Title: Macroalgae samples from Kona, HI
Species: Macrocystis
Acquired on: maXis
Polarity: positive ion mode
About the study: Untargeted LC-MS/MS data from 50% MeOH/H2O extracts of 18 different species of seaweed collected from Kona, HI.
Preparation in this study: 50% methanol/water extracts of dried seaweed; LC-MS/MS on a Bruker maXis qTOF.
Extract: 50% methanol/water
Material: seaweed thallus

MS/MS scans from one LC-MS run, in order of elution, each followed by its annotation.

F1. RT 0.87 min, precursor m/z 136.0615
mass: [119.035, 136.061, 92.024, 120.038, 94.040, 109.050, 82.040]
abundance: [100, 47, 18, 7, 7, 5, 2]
ion: ["C5H3N4+", "C5H6N5+ precursor", "C4H2N3+", null, "C4H4N3+", "C4H5N4+", "C3H4N3+"]
Call: Neutral formula C5H5N5 ([M+H]+); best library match Adenine, SMILES Nc1ncnc2[nH]cnc12. Belongs to Organoheterocyclic compounds / Imidazopyrimidines.

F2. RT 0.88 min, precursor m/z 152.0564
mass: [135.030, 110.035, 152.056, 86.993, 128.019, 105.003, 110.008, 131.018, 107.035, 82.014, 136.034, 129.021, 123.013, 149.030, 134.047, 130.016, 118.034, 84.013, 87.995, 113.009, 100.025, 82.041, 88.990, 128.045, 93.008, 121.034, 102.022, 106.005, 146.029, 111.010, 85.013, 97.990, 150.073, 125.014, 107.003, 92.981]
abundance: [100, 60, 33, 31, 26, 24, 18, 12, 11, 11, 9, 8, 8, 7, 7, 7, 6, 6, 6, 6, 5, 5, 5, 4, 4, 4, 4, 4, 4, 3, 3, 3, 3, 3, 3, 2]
ion: ["C5H3N4O+", "C4H4N3O+", "C5H6N5O+ precursor", null, null, null, null, null, "C4H3N4+", null, null, null, null, null, null, null, null, null, null, null, null, null, null, null, "C4HN2O+", null, null, null, null, null, null, null, null, null, null, null]
Call: Composition C5H6N5O+; not identified further.

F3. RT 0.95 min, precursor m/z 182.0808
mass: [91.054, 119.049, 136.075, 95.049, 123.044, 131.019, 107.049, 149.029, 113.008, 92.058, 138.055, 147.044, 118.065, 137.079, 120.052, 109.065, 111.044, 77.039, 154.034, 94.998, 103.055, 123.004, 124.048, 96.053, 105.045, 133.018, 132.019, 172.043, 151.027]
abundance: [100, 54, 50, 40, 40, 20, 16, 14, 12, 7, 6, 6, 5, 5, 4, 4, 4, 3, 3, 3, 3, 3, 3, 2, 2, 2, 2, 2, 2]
ion: ["C7H7+", "C8H7O+", "C8H10NO+", "C6H7O+", "C7H7O2+", null, "C7H7O+", null, null, null, null, "C9H7O2+", "C8H8N+", null, null, "C7H9O+", null, "C6H5+", null, null, "C8H7+", null, null, null, null, null, null, null, null]
Call: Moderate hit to Tyrosine, NC(Cc1ccc(O)cc1)C(=O)O; C9H11NO3 as [M+H]+. The formula is firmer than the structure.

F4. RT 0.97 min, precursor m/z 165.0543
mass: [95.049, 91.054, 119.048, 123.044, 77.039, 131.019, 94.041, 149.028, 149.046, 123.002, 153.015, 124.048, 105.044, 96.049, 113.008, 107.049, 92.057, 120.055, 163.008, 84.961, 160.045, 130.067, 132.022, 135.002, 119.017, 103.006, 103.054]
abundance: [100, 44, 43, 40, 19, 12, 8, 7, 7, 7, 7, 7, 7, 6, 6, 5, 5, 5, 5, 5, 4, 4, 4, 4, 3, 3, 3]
ion: ["C6H7O+", "C7H7+", "C8H7O+", "C7H7O2+", "C6H5+", null, null, null, null, null, null, null, null, null, null, "C7H7O+", null, null, null, null, null, null, null, null, null, null, null]
Call: Composition C9H9O3+; not identified further.

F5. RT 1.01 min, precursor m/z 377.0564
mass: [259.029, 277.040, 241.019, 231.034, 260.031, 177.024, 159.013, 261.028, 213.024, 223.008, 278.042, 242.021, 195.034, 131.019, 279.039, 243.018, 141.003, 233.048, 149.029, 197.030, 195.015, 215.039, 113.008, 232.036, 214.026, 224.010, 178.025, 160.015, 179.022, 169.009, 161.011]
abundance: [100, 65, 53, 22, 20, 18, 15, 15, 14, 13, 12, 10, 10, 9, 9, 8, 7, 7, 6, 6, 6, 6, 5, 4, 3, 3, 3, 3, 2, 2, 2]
ion: [null, null, null, null, null, "C9H7NOS+•", "C9H5NS+•", "C13H7F2N2S+", "C12H7NOS+•", null, null, null, null, null, null, null, null, null, null, null, null, null, null, null, null, null, null, null, null, null, null]
Call: Formula C18H11F3N2O2S ([M+H]+), rings plus double bonds: 13. No structure assigned.

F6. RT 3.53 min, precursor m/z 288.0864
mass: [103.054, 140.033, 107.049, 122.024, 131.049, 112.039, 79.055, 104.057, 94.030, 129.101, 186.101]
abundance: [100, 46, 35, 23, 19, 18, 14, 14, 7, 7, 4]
ion: ["C8H7+", "C6H6NO3+", "C7H7O+", "C6H4NO2+", "C9H7O+", "C5H6NO2+", null, null, null, null, null]
Call: Ion C15H14NO5+, likely [M+H]+ of C15H13NO5; structure open.
Structure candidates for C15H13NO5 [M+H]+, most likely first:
16% O=C(OC(Cc1ccccc1)C(=O)O)c1cccnc1O (in silico)
7% O=C(O)c1ccc(=O)n(C(Cc2ccccc2)C(=O)O)c1
77% not listed

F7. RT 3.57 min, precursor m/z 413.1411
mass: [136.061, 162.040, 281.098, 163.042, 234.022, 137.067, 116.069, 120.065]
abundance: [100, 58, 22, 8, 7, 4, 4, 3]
ion: [null, null, "C10H13N6O4+ (piece *n1cnc2c(NC(=O)NC(C(=O)O)C(C)O)ncnc21)", null, null, null, null, "C4H10NO3+ (piece *NC(C(=O)O)C(C)O)"]
Call: Neutral formula C15H20N6O8 ([M+H]+); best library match N6-Threonylcarbamoyladenosine, SMILES CC(O)C(NC(=O)Nc1ncnc2c1ncn2C1OC(CO)C(O)C1O)C(=O)O. A positional isomer or stereoisomer could give the same spectrum. Belongs to Nucleosides, nucleotides, and analogues / Purine nucleosides.

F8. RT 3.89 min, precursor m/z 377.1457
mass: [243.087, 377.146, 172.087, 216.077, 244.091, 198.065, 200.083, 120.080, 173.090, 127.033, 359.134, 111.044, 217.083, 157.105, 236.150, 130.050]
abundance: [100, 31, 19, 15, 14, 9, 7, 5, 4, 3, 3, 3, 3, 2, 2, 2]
ion: ["C12H11N4O2+", "C17H21N4O6+ precursor", "C10H10N3+", null, null, null, null, null, null, null, "C17H19N4O5+", null, null, null, null, null]
Call: [M+H]+ of C17H20N4O6. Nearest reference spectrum Riboflavin, Cc1cc2nc3c(=O)[nH]c(=O)nc-3n(CC(O)C(O)C(O)CO)c2cc1C; the fit is partial, so an isomer is as likely.

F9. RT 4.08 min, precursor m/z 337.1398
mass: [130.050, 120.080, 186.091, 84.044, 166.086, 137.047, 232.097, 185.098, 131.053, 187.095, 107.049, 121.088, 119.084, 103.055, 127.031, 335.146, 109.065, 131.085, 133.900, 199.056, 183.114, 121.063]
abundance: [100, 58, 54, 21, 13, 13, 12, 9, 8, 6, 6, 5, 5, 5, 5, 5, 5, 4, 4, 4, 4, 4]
ion: ["C5H8NO3+", "C8H10N+", "C12H12NO+", "C4H6NO+", "C9H12NO2+", "C7H7NO2+•", "C13H14NO3+", null, null, null, "C7H7O+", null, null, null, null, null, "C7H9O+", "C10H11+", null, null, null, null]
Call: Ion C16H21N2O6+, likely [M+H]+ of C16H20N2O6; structure open. Class: Carboxylic acids and derivatives.
Structure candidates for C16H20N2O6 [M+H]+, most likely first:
19% CC(=O)NC(CCC(=O)NC(Cc1ccccc1)C(=O)O)C(=O)O (in silico)
81% not listed

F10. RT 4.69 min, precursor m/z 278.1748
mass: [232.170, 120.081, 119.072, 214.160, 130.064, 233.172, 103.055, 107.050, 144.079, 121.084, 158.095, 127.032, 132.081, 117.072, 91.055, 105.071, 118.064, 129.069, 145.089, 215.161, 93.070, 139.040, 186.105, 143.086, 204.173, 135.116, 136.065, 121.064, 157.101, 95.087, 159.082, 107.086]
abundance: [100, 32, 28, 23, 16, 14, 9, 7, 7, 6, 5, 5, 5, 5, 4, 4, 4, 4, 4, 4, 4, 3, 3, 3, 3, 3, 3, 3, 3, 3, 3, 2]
ion: ["C15H22NO+", "C8H10N+", "C8H9N+•", null, "C9H8N+", null, null, null, null, null, null, null, "C9H10N+", null, "C7H7+", "C8H9+", null, null, null, null, null, null, null, null, null, null, null, null, null, null, null, null]
Call: Ion C16H24NO3+, likely [M+H]+ of C16H23NO3; structure open. Class: Carboxylic acids and derivatives.
Structure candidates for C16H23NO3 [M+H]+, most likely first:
18% CCCCCC(=O)CNC(Cc1ccccc1)C(=O)O (in silico)
82% not listed

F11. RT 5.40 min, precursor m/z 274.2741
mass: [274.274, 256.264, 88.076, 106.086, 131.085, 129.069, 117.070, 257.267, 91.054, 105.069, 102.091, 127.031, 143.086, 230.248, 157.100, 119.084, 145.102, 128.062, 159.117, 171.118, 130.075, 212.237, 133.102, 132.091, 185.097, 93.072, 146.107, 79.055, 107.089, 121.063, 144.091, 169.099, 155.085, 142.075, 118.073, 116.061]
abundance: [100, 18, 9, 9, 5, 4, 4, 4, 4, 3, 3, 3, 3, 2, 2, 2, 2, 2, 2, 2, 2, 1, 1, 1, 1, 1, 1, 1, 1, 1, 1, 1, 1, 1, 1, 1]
ion: ["C16H36NO2+ precursor", "C16H34NO+", "C4H10NO+", "C4H12NO2+", null, null, null, null, null, null, "C5H12NO+", null, null, "C14H32NO+", null, null, null, null, null, null, null, "C14H30N+", null, null, null, null, null, "C6H7+", null, null, null, null, null, null, null, null]
Call: Composition C16H36NO2+; not identified further.
Structure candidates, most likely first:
26% Palmitic acid, CCCCCCCCCCCCCCCC(=O)O as [M+NH4]+
20% Lauryldiethanolamine, CCCCCCCCCCCCN(CCO)CCO as [M+H]+
54% not listed

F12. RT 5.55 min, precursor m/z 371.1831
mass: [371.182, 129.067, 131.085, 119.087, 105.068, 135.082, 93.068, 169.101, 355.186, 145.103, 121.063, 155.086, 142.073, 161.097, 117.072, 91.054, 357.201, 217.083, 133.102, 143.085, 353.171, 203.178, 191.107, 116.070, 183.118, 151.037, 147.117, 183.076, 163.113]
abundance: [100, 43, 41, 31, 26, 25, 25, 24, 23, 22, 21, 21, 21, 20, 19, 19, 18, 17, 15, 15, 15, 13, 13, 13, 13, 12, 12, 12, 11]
ion: ["C20H28NaO5+ precursor", null, "C10H11+", null, null, null, null, "C13H13+", null, null, null, "C12H11+", null, "C11H13O+", null, "C7H7+", null, "C11H14NaO3+", "C10H13+", "C11H11+", "C20H26NaO4+", "C15H23+", null, null, null, "C6H8NaO3+", "C11H15+", null, null]
Call: Composition C20H28NaO5+; not identified further.

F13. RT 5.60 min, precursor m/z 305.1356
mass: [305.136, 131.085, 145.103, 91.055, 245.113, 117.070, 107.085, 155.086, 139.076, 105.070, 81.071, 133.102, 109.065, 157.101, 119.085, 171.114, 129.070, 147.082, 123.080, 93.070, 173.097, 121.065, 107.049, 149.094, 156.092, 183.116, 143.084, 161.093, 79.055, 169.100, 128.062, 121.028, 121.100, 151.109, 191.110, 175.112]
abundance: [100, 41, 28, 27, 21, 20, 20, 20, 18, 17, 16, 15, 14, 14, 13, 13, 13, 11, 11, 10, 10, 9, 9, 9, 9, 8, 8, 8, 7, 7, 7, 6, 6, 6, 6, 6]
ion: ["C15H22NaO5+ precursor", "C10H11+", null, "C7H7+", null, "C9H9+", "C8H11+", "C12H11+", "C8H11O2+", "C8H9+", null, "C10H13+", "C7H9O+", "C12H13+", "C9H11+", null, "C10H9+", null, "C8H11O+", "C7H9+", null, "C8H9O+", "C7H7O+", "C8H14NaO+", null, "C14H15+", null, "C9H14NaO+", null, "C13H13+", "C10H8+•", "C7H5O2+", "C9H13+", "C8H16NaO+", null, "C12H15O+"]
Call: Ion C15H22NaO5+, likely [M+Na]+ of C15H22O5; structure open.

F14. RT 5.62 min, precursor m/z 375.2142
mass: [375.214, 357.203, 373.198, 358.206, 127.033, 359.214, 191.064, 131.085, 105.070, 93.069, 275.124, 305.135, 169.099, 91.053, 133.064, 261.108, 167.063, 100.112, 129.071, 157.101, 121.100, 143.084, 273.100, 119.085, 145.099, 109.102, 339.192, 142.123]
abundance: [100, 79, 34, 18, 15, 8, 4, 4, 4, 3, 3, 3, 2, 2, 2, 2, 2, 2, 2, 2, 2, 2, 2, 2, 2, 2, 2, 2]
ion: ["C20H32NaO5+ precursor", "C20H30NaO4+", null, null, null, null, null, "C10H11+", "C8H9+", null, null, null, null, null, null, null, null, null, null, null, null, null, null, null, null, null, null, null]
Call: Ion C20H32NaO5+, likely [M+Na]+ of C20H32O5; structure open.
Structure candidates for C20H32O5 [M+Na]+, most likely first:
8% Grayanotoxin II, C=C1C2CCC3C(O)C2(CC(O)C2(O)C1CC(O)C2(C)C)CC3(C)O
7% CC(CO)C1CC2C3(C)CC4(O)OC(C5C3CCC5(C)O)C2(O)C14C
6% PGI2, CCCCCC(O)C=CC1C(O)CC2OC(=CCCCC(=O)O)CC21
6% Leucothol B, C=C1C2CC(O)C(C)(C)C(O)C2(O)CC23CC(C)(O)C(CCC12)C3O
73% not listed

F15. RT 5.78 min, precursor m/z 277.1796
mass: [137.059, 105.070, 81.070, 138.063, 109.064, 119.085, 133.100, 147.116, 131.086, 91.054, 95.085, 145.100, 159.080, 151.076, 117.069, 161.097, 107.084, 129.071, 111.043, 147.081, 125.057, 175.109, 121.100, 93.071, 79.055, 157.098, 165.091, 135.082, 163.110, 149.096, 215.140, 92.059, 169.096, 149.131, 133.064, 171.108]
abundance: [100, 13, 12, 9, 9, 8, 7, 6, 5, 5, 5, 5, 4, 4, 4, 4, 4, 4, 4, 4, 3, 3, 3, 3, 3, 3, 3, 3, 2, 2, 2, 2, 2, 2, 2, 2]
ion: ["C8H9O2+", "C8H9+", "C6H9+", null, "C7H9O+", "C9H11+", null, "C11H15+", "C10H11+", "C7H7+", "C7H11+", "C11H13+", "C11H11O+", "C9H11O2+", "C9H9+", null, null, null, null, null, null, null, null, null, null, null, null, null, null, null, null, null, null, null, null, null]
Call: Composition C17H25O3+; not identified further.

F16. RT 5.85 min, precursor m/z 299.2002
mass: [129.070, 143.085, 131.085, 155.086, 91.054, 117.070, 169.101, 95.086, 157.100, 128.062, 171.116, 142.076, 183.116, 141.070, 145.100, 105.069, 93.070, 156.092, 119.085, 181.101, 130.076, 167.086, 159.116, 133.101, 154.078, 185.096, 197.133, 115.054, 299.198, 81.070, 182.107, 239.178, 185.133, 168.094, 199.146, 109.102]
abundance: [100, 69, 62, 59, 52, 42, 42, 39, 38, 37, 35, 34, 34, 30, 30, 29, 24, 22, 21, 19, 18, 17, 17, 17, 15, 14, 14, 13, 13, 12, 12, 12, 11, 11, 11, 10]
ion: ["C10H9+", "C11H11+", "C10H11+", "C12H11+", "C7H7+", "C9H9+", "C13H13+", "C7H11+", "C12H13+", "C10H8+•", "C13H15+", null, "C14H15+", "C11H9+", null, "C8H9+", "C7H9+", "C12H12+•", "C9H11+", "C14H13+", null, "C13H11+", "C12H15+", "C10H13+", "C12H10+•", "C13H13O+", "C15H17+", "C9H7+", "C20H27O2+ precursor", "C6H9+", null, null, "C14H17+", "C13H12+•", null, "C8H13+"]
Call: Composition C20H27O2+; not identified further.

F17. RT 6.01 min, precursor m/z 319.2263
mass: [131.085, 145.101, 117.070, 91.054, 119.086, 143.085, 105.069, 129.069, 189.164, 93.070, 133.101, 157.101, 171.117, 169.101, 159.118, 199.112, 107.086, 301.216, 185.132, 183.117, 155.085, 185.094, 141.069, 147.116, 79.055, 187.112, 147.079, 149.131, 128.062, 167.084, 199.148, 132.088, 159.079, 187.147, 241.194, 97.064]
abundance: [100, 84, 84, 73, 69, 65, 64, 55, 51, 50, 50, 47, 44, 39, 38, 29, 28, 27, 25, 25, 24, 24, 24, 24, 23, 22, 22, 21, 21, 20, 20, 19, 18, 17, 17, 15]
ion: ["C10H11+", "C11H13+", "C9H9+", "C7H7+", "C9H11+", "C11H11+", "C8H9+", "C10H9+", "C14H21+", "C7H9+", "C10H13+", "C12H13+", "C13H15+", "C13H13+", null, null, null, "C20H29O2+", "C14H17+", null, "C12H11+", null, "C11H9+", "C11H15+", "C6H7+", "C13H15O+", null, null, "C10H8+•", null, "C15H19+", null, null, "C14H19+", "C18H25+", "C6H9O+"]
Call: Composition C20H31O3+; not identified further.

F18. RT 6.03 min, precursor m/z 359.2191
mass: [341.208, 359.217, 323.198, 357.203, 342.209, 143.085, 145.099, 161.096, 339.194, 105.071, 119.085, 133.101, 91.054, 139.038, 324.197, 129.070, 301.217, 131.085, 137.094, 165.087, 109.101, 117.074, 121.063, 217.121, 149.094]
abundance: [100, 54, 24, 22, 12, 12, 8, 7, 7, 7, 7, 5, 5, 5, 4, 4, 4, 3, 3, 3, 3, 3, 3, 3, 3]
ion: ["C20H30NaO3+", "C20H32NaO4+ precursor", null, null, null, null, null, null, null, null, "C9H11+", null, "C7H7+", null, null, null, null, null, null, null, null, null, null, null, null]
Call: C20H32O4, [M+Na]+: 12-hydroxy-10-(hydroxymethyl)-6-methyl-2-(4-methylpent-3-enyl)dodeca-2,6,10-trienoic acid or an isomer (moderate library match). CC(C)=CCCC(=CCCC(C)=CCCC(=CCO)CO)C(=O)O
